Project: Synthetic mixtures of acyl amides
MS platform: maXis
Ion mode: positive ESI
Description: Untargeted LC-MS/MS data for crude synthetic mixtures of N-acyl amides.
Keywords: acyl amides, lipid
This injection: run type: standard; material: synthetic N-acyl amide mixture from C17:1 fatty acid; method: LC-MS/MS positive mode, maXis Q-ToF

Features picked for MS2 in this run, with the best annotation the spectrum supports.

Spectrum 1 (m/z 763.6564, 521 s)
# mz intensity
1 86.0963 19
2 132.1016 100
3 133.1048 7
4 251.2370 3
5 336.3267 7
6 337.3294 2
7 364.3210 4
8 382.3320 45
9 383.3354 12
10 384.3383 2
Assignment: The ion is C46H87N2O6+. Class: Carboxylic acids and derivatives.
Assigned peaks: 382.3320 C23H44NO3+ | 336.3267 C22H42NO+ | 132.1016 C6H14NO2+ | 86.0963 C5H12N+

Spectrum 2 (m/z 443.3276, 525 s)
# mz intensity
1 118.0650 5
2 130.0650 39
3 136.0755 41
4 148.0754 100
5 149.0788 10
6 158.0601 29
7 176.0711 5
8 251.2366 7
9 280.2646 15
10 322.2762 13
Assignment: Ion C27H43N2O3+, likely [M+H]+ of C27H42N2O3; structure open.
Assigned peaks: 280.2646 C18H34NO+ | 251.2366 C17H31O+ | 176.0711 C10H10NO2+ | 158.0601 C10H8NO+ | 148.0754 C9H10NO+ | 136.0755 C8H10NO+ | 130.0650 C9H8N+ | 118.0650 C8H8N+

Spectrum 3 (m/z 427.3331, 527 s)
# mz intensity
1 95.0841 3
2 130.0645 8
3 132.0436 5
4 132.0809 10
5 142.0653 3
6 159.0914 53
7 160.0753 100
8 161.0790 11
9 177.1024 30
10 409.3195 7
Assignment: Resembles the [M+H]+ spectrum of FA 20:1 amide of serotonin (m/z 469.3789); the precursor differs by -C3H6. Formula C27H42N2O2, [M+H]+. Likely change: C3H6 fewer (shorter chain). The link is tentative.
Assigned peaks: 409.3195 C27H41N2O+ | 177.1024 C10H13N2O+ | 160.0753 C10H10NO+ | 159.0914 C10H11N2+ | 132.0809 C9H10N+ | 132.0436 C8H6NO+ | 130.0645 C9H8N+
